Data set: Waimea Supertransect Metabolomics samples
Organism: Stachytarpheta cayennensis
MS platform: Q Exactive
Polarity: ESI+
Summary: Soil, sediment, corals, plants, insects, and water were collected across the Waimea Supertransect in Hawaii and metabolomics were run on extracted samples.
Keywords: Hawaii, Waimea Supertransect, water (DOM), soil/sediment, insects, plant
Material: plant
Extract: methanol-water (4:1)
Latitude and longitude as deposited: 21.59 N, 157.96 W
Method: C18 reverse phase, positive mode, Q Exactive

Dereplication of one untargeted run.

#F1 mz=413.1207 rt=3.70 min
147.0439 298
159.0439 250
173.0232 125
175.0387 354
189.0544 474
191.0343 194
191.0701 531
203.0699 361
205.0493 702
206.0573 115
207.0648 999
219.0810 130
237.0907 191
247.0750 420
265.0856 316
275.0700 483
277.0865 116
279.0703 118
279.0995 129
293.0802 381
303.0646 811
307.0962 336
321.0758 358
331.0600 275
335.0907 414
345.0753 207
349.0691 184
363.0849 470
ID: The ion is C22H21O8+. (p = 0.98).
Annotated peaks: m/z 147.0439 C9H7O2+; m/z 159.0439 C10H7O2+; m/z 175.0387 C10H7O3+; m/z 189.0544 C11H9O3+; m/z 191.0343 C10H7O4+; m/z 191.0701 C11H11O3+; m/z 203.0699 C12H11O3+; m/z 205.0493 C11H9O4+; m/z 206.0573 C11H10O4+•; m/z 207.0648 C11H11O4+; m/z 219.0810 C16H11O+; m/z 237.0907 C16H13O2+; m/z 247.0750 C17H11O2+; m/z 265.0856 C17H13O3+; m/z 275.0700 C18H11O3+; m/z 277.0865 C18H13O3+; m/z 303.0646 C19H11O4+; m/z 307.0962 C19H15O4+; m/z 321.0758 C19H13O5+ (loss of C3H8O3); m/z 331.0600 C20H11O5+ (loss of C2H10O3); m/z 345.0753 C21H13O5+ (loss of CH8O3)

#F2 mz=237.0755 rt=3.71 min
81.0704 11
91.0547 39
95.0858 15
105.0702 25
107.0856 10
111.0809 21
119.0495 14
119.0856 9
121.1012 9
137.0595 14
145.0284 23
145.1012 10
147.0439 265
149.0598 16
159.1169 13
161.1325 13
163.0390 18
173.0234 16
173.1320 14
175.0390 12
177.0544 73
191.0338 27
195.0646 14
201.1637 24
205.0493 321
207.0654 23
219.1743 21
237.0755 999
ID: The ion is C12H13O5+. (p = 1.00).
Annotated peaks: m/z 91.0547 C7H7+; m/z 105.0702 C8H9+; m/z 119.0495 C8H7O+; m/z 137.0595 C8H9O2+; m/z 145.0284 C9H5O2+ (loss of C3H8O3); m/z 147.0439 C9H7O2+ (loss of C3H6O3); m/z 149.0598 C9H9O2+ (loss of C3H4O3); m/z 163.0390 C9H7O3+ (loss of C3H6O2); m/z 177.0544 C10H9O3+ (loss of C2H4O2); m/z 191.0338 C10H7O4+ (loss of C2H6O); m/z 195.0646 C10H11O4+ (loss of C2H2O); m/z 205.0493 C11H9O4+ (loss of CH4O); m/z 207.0654 C11H11O4+ (loss of CH2O); m/z 237.0755 precursor

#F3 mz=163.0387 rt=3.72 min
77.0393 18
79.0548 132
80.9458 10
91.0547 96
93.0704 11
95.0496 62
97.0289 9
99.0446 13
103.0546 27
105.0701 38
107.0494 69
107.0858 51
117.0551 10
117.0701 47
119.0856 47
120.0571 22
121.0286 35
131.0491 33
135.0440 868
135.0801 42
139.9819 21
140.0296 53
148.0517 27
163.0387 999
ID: The ion is C9H7O3+. (p = 1.00).
Annotated peaks: m/z 79.0548 C6H7+ (loss of C3O3); m/z 91.0547 C7H7+ (loss of C2O3); m/z 107.0494 C7H7O+ (loss of C2O2); m/z 121.0286 C7H5O2+ (loss of C2H2O); m/z 135.0440 C8H7O2+ (loss of CO); m/z 163.0387 precursor

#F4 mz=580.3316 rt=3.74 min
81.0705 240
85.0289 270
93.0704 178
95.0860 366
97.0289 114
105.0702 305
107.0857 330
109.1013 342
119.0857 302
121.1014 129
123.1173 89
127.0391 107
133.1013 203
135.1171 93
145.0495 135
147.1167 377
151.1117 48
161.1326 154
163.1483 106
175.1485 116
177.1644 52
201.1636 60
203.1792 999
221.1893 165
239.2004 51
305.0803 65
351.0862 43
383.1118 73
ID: Ion C27H50NO12+, likely [M+NH4]+ of C27H46O12; structure open. Likely class: Prenol lipids. (p = 0.99).
Annotated peaks: m/z 81.0705 C6H9+; m/z 85.0289 C4H5O2+; m/z 93.0704 C7H9+; m/z 95.0860 C7H11+; m/z 97.0289 C5H5O2+; m/z 105.0702 C8H9+; m/z 107.0857 C8H11+; m/z 109.1013 C8H13+; m/z 119.0857 C9H11+; m/z 121.1014 C9H13+; m/z 123.1173 C9H15+; m/z 127.0391 C6H7O3+; m/z 133.1013 C10H13+; m/z 135.1171 C10H15+; m/z 145.0495 C6H9O4+; m/z 147.1167 C11H15+; m/z 151.1117 C10H15O+; m/z 161.1326 C12H17+; m/z 163.1483 C12H19+; m/z 175.1485 C13H19+; m/z 177.1644 C13H21+; m/z 201.1636 C15H21+; m/z 203.1792 C15H23+; m/z 221.1893 C15H25O+; m/z 239.2004 C15H27O2+; m/z 305.0803 C19H13O4+

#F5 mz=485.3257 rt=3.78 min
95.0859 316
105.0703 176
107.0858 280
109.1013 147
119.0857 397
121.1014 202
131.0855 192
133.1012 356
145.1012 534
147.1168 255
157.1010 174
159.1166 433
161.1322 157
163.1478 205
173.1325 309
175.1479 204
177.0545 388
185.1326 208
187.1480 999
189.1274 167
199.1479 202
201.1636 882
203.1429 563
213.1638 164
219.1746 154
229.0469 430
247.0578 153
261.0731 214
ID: The ion is C30H45O5+. Likely class: Prenol lipids. (p = 1.00).
Annotated peaks: m/z 95.0859 C7H11+; m/z 105.0703 C8H9+; m/z 107.0858 C8H11+; m/z 109.1013 C8H13+; m/z 119.0857 C9H11+; m/z 121.1014 C9H13+; m/z 131.0855 C10H11+; m/z 133.1012 C10H13+; m/z 145.1012 C11H13+; m/z 147.1168 C11H15+; m/z 157.1010 C12H13+; m/z 159.1166 C12H15+; m/z 161.1322 C12H17+; m/z 163.1478 C12H19+; m/z 173.1325 C13H17+; m/z 175.1479 C13H19+; m/z 177.0545 C10H9O3+; m/z 185.1326 C14H17+; m/z 187.1480 C14H19+; m/z 189.1274 C13H17O+; m/z 199.1479 C15H19+; m/z 201.1636 C15H21+; m/z 203.1429 C14H19O+; m/z 213.1638 C16H21+; m/z 219.1746 C15H23O+

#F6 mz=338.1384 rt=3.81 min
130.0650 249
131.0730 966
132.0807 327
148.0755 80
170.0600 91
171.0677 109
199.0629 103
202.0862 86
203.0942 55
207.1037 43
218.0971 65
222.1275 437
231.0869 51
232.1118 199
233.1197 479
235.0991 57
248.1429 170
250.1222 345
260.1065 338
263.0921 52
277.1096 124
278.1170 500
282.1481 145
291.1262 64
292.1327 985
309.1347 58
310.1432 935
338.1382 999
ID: The ion is C20H20NO4+. (p = 1.00).
Annotated peaks: m/z 130.0650 C9H8N+; m/z 131.0730 C9H9N+•; m/z 132.0807 C9H10N+; m/z 148.0755 C9H10NO+; m/z 170.0600 C11H8NO+; m/z 171.0677 C11H9NO+•; m/z 199.0629 C12H9NO2+•; m/z 202.0862 C12H12NO2+; m/z 218.0971 C16H12N+; m/z 222.1275 C16H16N+; m/z 232.1118 C17H14N+; m/z 233.1197 C17H15N+•; m/z 248.1429 C18H18N+ (loss of C2H2O4); m/z 250.1222 C17H16NO+ (loss of C3H4O3); m/z 260.1065 C18H14NO+ (loss of C2H6O3); m/z 277.1096 C18H15NO2+•; m/z 278.1170 C18H16NO2+ (loss of C2H4O2); m/z 292.1327 C19H18NO2+ (loss of CH2O2); m/z 310.1432 C19H20NO3+ (loss of CO); m/z 338.1382 precursor

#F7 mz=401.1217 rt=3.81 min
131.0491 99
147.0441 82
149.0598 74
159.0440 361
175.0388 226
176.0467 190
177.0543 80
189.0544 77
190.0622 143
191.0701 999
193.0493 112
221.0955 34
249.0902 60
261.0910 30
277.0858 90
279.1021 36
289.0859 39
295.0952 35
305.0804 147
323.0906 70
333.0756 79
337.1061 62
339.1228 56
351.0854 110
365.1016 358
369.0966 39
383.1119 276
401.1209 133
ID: The ion is C21H21O8+. (p = 0.99).
Annotated peaks: m/z 131.0491 C9H7O+; m/z 147.0441 C9H7O2+; m/z 149.0598 C9H9O2+; m/z 159.0440 C10H7O2+; m/z 175.0388 C10H7O3+; m/z 176.0467 C10H8O3+•; m/z 177.0543 C10H9O3+; m/z 189.0544 C11H9O3+; m/z 190.0622 C11H10O3+•; m/z 191.0701 C11H11O3+; m/z 193.0493 C10H9O4+; m/z 277.0858 C18H13O3+; m/z 305.0804 C19H13O4+ (loss of C2H8O4); m/z 333.0756 C20H13O5+ (loss of CH8O3); m/z 339.1228 C20H19O5+ (loss of CH2O3); m/z 365.1016 C21H17O6+ (loss of 2 H2O); m/z 383.1119 C21H19O7+ (loss of H2O); m/z 401.1209 precursor

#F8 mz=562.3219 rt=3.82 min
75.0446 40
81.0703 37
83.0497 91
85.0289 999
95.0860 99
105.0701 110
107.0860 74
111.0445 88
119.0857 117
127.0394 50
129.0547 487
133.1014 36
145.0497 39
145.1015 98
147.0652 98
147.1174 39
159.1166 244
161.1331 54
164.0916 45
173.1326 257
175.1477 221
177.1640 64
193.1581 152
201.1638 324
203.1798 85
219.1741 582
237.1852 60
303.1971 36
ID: Ion C27H48NO11+, likely [M+NH4]+ of C27H44O11; structure open. (p = 0.99).
Annotated peaks: m/z 83.0497 C5H7O+; m/z 85.0289 C4H5O2+; m/z 95.0860 C7H11+; m/z 105.0701 C8H9+; m/z 107.0860 C8H11+; m/z 111.0445 C6H7O2+; m/z 119.0857 C9H11+; m/z 127.0394 C6H7O3+; m/z 129.0547 C6H9O3+; m/z 145.1015 C11H13+; m/z 147.0652 C6H11O4+; m/z 159.1166 C12H15+; m/z 161.1331 C12H17+; m/z 164.0916 C6H14NO4+; m/z 173.1326 C13H17+; m/z 175.1477 C13H19+; m/z 177.1640 C13H21+; m/z 193.1581 C13H21O+; m/z 201.1638 C15H21+; m/z 203.1798 C15H23+; m/z 219.1741 C15H23O+; m/z 237.1852 C15H25O2+

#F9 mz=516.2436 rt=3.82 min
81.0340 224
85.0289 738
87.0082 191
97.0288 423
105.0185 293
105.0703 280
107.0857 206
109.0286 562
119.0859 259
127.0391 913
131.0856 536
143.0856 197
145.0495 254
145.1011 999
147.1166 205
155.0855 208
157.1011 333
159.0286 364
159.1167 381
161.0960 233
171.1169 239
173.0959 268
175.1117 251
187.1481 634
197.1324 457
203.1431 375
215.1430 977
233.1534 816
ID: Ion C24H38NO11+, likely [M+NH4]+ of C24H34O11; structure open. (p = 0.96).
Annotated peaks: m/z 81.0340 C5H5O+; m/z 85.0289 C4H5O2+; m/z 87.0082 C3H3O3+; m/z 97.0288 C5H5O2+; m/z 105.0185 C3H5O4+; m/z 105.0703 C8H9+; m/z 107.0857 C8H11+; m/z 109.0286 C6H5O2+; m/z 119.0859 C9H11+; m/z 127.0391 C6H7O3+; m/z 131.0856 C10H11+; m/z 143.0856 C11H11+; m/z 145.0495 C6H9O4+; m/z 145.1011 C11H13+; m/z 147.1166 C11H15+; m/z 155.0855 C12H11+; m/z 157.1011 C12H13+; m/z 159.0286 C6H7O5+; m/z 159.1167 C12H15+; m/z 161.0960 C11H13O+; m/z 171.1169 C13H15+; m/z 173.0959 C12H13O+; m/z 175.1117 C12H15O+; m/z 187.1481 C14H19+; m/z 197.1324 C15H17+; m/z 203.1431 C14H19O+; m/z 215.1430 C15H19O+; m/z 233.1534 C15H21O2+

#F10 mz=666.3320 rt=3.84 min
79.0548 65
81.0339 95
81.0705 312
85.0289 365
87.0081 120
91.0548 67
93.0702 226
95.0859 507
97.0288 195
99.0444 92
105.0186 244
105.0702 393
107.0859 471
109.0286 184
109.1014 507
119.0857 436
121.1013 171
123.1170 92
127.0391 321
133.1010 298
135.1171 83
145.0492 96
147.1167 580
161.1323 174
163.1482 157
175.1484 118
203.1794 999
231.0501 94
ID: Ion C30H52NO15+, likely [M+NH4]+ of C30H48O15; structure open. (p = 0.99).
Annotated peaks: m/z 79.0548 C6H7+; m/z 81.0339 C5H5O+; m/z 81.0705 C6H9+; m/z 85.0289 C4H5O2+; m/z 87.0081 C3H3O3+; m/z 91.0548 C7H7+; m/z 93.0702 C7H9+; m/z 95.0859 C7H11+; m/z 97.0288 C5H5O2+; m/z 99.0444 C5H7O2+; m/z 105.0186 C3H5O4+; m/z 105.0702 C8H9+; m/z 107.0859 C8H11+; m/z 109.0286 C6H5O2+; m/z 109.1014 C8H13+; m/z 119.0857 C9H11+; m/z 121.1013 C9H13+; m/z 123.1170 C9H15+; m/z 127.0391 C6H7O3+; m/z 133.1010 C10H13+; m/z 135.1171 C10H15+; m/z 145.0492 C6H9O4+; m/z 147.1167 C11H15+; m/z 161.1323 C12H17+; m/z 163.1482 C12H19+; m/z 175.1484 C13H19+; m/z 203.1794 C15H23+; m/z 231.0501 C9H11O7+

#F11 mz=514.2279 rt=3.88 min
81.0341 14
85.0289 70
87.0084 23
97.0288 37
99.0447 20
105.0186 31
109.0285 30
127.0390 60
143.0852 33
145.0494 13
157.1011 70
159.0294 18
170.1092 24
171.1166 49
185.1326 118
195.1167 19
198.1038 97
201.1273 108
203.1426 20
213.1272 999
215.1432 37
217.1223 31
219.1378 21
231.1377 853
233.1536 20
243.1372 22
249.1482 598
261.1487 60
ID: Ion C24H36NO11+, likely [M+NH4]+ of C24H32O11; structure open. (p = 0.98).
Annotated peaks: m/z 85.0289 C4H5O2+; m/z 127.0390 C6H7O3+; m/z 157.1011 C12H13+; m/z 171.1166 C13H15+; m/z 185.1326 C14H17+; m/z 201.1273 C14H17O+; m/z 213.1272 C15H17O+; m/z 231.1377 C15H19O2+; m/z 249.1482 C15H21O3+; m/z 261.1487 C16H21O3+

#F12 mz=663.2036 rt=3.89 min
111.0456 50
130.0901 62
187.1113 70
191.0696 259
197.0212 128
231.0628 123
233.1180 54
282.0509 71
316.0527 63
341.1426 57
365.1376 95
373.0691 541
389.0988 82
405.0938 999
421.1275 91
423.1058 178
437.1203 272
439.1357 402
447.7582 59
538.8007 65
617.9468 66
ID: Not annotated.

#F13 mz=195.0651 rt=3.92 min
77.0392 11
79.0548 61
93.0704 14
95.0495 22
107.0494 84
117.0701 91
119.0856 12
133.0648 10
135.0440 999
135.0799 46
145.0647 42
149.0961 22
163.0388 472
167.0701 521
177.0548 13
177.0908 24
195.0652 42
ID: The ion is C10H11O4+. (p = 1.00).
Annotated peaks: m/z 79.0548 C6H7+; m/z 107.0494 C7H7O+ (loss of C3H4O3); m/z 117.0701 C9H9+ (loss of CH2O4); m/z 135.0440 C8H7O2+ (loss of C2H4O2); m/z 163.0388 C9H7O3+ (loss of CH4O); m/z 167.0701 C9H11O3+ (loss of CO); m/z 195.0652 precursor

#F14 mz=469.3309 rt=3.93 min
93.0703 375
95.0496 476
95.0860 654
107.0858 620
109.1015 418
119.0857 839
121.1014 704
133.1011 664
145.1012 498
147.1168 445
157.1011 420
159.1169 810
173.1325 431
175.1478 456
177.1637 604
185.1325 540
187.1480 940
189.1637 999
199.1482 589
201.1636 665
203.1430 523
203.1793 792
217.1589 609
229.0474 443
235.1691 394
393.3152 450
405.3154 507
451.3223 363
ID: Level 3: related to the [M+H-H2O]+ ion of Asiatic Acid, CC1CCC2(C(=O)O)CCC3(C)C(=CCC4C5(C)CC(O)C(O)C(C)(CO)C5CCC43C)C2C1C, with -H2 (-2.0157 Da). Ion formula C30H45O4+. Treat the relationship as a lead only.
Annotated peaks: m/z 93.0703 C7H9+; m/z 95.0860 C7H11+; m/z 107.0858 C8H11+; m/z 109.1015 C8H13+; m/z 119.0857 C9H11+; m/z 121.1014 C9H13+; m/z 133.1011 C10H13+; m/z 145.1012 C11H13+; m/z 147.1168 C11H15+; m/z 157.1011 C12H13+; m/z 159.1169 C12H15+; m/z 173.1325 C13H17+; m/z 175.1478 C13H19+; m/z 177.1637 C13H21+; m/z 185.1325 C14H17+; m/z 187.1480 C14H19+; m/z 189.1637 C14H21+; m/z 199.1482 C15H19+; m/z 201.1636 C15H21+; m/z 203.1430 C14H19O+; m/z 203.1793 C15H23+; m/z 217.1589 C15H21O+; m/z 405.3154 C29H41O+ (loss of CH2O2 + H2O); m/z 451.3223 C30H43O3+ (loss of H2O)

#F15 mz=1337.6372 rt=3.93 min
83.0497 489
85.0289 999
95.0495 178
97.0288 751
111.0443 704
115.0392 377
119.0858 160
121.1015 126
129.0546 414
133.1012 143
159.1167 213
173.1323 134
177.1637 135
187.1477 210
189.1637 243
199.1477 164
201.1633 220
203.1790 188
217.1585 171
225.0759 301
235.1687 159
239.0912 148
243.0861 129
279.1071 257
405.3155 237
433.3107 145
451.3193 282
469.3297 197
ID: The ion is C63H101O30+. (p = 0.99).
Annotated peaks: m/z 83.0497 C5H7O+; m/z 85.0289 C4H5O2+; m/z 95.0495 C6H7O+; m/z 97.0288 C5H5O2+; m/z 111.0443 C6H7O2+; m/z 115.0392 C5H7O3+; m/z 119.0858 C9H11+; m/z 121.1015 C9H13+; m/z 129.0546 C6H9O3+; m/z 133.1012 C10H13+; m/z 159.1167 C12H15+; m/z 173.1323 C13H17+; m/z 177.1637 C13H21+; m/z 187.1477 C14H19+; m/z 189.1637 C14H21+; m/z 199.1477 C15H19+; m/z 201.1633 C15H21+; m/z 203.1790 C15H23+; m/z 217.1585 C15H21O+; m/z 225.0759 C11H13O5+; m/z 235.1687 C15H23O2+; m/z 239.0912 C12H15O5+; m/z 243.0861 C11H15O6+; m/z 279.1071 C11H19O8+; m/z 405.3155 C29H41O+; m/z 433.3107 C30H41O2+

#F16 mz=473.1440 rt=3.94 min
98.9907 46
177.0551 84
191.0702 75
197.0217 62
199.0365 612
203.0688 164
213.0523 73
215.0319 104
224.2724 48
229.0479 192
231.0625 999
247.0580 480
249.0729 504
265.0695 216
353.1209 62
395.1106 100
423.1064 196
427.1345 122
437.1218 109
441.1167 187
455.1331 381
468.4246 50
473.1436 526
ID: Unassigned.

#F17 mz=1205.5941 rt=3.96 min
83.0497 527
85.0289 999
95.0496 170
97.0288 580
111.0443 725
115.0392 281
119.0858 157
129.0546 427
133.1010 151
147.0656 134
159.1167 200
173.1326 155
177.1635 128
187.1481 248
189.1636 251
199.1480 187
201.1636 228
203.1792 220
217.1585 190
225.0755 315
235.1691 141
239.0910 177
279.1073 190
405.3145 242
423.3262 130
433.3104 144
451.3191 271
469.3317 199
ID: The ion is C58H93O26+. Likely class: Prenol lipids. (p = 1.00).
Annotated peaks: m/z 83.0497 C5H7O+; m/z 85.0289 C4H5O2+; m/z 95.0496 C6H7O+; m/z 97.0288 C5H5O2+; m/z 111.0443 C6H7O2+; m/z 115.0392 C5H7O3+; m/z 119.0858 C9H11+; m/z 129.0546 C6H9O3+; m/z 133.1010 C10H13+; m/z 147.0656 C6H11O4+; m/z 159.1167 C12H15+; m/z 173.1326 C13H17+; m/z 177.1635 C13H21+; m/z 187.1481 C14H19+; m/z 189.1636 C14H21+; m/z 199.1480 C15H19+; m/z 201.1636 C15H21+; m/z 203.1792 C15H23+; m/z 217.1585 C15H21O+; m/z 225.0755 C11H13O5+; m/z 235.1691 C15H23O2+; m/z 239.0910 C12H15O5+; m/z 279.1073 C11H19O8+; m/z 405.3145 C29H41O+; m/z 423.3262 C29H43O2+; m/z 433.3104 C30H41O2+; m/z 469.3317 C30H45O4+

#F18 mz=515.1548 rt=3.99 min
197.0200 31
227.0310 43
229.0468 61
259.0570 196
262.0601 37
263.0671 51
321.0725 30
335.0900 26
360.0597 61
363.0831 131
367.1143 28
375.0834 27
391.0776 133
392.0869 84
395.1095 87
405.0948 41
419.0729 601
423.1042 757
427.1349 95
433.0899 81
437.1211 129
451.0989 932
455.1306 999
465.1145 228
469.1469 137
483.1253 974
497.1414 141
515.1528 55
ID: No annotation.

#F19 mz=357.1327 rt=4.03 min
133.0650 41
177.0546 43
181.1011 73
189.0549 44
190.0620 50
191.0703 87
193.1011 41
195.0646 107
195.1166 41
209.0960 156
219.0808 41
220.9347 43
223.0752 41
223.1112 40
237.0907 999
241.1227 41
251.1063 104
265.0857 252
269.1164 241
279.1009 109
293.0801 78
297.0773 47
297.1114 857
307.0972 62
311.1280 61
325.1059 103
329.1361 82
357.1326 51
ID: The ion is C20H21O6+. (p = 0.99).
Annotated peaks: m/z 133.0650 C9H9O+; m/z 177.0546 C10H9O3+; m/z 181.1011 C14H13+; m/z 189.0549 C11H9O3+; m/z 191.0703 C11H11O3+; m/z 193.1011 C15H13+; m/z 195.0646 C10H11O4+; m/z 195.1166 C15H15+; m/z 209.0960 C15H13O+; m/z 219.0808 C16H11O+; m/z 223.0752 C15H11O2+; m/z 223.1112 C16H15O+; m/z 237.0907 C16H13O2+; m/z 241.1227 C16H17O2+; m/z 251.1063 C17H15O2+; m/z 265.0857 C17H13O3+ (loss of C3H8O3); m/z 279.1009 C18H15O3+ (loss of C2H6O3); m/z 307.0972 C19H15O4+ (loss of CH6O2); m/z 311.1280 C19H19O4+ (loss of CH2O2); m/z 357.1326 precursor

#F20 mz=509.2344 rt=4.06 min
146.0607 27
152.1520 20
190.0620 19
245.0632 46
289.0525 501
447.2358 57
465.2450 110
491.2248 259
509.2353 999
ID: Ion C24H38NaO10+, likely [M+Na]+ of C24H38O10; structure open. (p = 0.97).
Annotated peaks: m/z 245.0632 C8H14NaO7+; m/z 289.0525 C9H14NaO9+; m/z 447.2358 C23H36NaO7+ (loss of CH2O3); m/z 465.2450 C23H38NaO8+ (loss of CO2); m/z 491.2248 C24H36NaO9+ (loss of H2O); m/z 509.2353 precursor

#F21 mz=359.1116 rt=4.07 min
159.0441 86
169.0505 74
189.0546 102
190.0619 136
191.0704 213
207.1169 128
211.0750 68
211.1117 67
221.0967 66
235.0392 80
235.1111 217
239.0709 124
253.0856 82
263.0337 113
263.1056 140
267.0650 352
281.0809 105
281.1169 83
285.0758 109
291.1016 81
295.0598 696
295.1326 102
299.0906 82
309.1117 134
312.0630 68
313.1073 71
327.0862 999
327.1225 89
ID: Ion C19H19O7+, likely [M+H]+ of C19H18O7; structure open. (p = 0.92).
Annotated peaks: m/z 159.0441 C10H7O2+; m/z 169.0505 C8H9O4+; m/z 189.0546 C11H9O3+; m/z 190.0619 C11H10O3+•; m/z 191.0704 C11H11O3+; m/z 207.1169 C16H15+; m/z 211.0750 C14H11O2+; m/z 211.1117 C15H15O+; m/z 221.0967 C16H13O+; m/z 235.1111 C17H15O+; m/z 239.0709 C15H11O3+; m/z 253.0856 C16H13O3+; m/z 267.0650 C16H11O4+ (loss of C3H8O3); m/z 281.0809 C17H13O4+ (loss of C2H6O3); m/z 281.1169 C18H17O3+ (loss of CH2O4); m/z 285.0758 C16H13O5+ (loss of C3H6O2); m/z 295.0598 C17H11O5+ (loss of C2H8O2); m/z 313.1073 C18H17O5+ (loss of CH2O2); m/z 327.0862 C18H15O6+ (loss of CH4O)

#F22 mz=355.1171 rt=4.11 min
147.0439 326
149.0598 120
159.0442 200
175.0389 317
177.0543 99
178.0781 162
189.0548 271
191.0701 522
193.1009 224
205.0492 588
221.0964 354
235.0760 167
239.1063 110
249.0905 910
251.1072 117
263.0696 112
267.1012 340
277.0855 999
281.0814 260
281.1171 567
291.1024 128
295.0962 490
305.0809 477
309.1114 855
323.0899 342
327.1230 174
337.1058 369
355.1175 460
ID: The ion is C20H19O6+. (p = 0.99).
Annotated peaks: m/z 147.0439 C9H7O2+; m/z 149.0598 C9H9O2+; m/z 159.0442 C10H7O2+; m/z 175.0389 C10H7O3+; m/z 177.0543 C10H9O3+; m/z 178.0781 C14H10+•; m/z 189.0548 C11H9O3+; m/z 191.0701 C11H11O3+; m/z 193.1009 C15H13+; m/z 205.0492 C11H9O4+; m/z 221.0964 C16H13O+; m/z 235.0760 C16H11O2+; m/z 239.1063 C16H15O2+; m/z 249.0905 C17H13O2+; m/z 251.1072 C17H15O2+; m/z 263.0696 C17H11O3+ (loss of C3H8O3); m/z 267.1012 C17H15O3+ (loss of C3H4O3); m/z 277.0855 C18H13O3+ (loss of C2H6O3); m/z 281.0814 C17H13O4+ (loss of C3H6O2); m/z 281.1171 C18H17O3+ (loss of C2H2O3); m/z 291.1024 C19H15O3+ (loss of CH2O2 + H2O); m/z 295.0962 C18H15O4+ (loss of C2H4O2); m/z 305.0809 C19H13O4+ (loss of CH6O2); m/z 327.1230 C19H19O5+ (loss of CO); m/z 355.1175 precursor
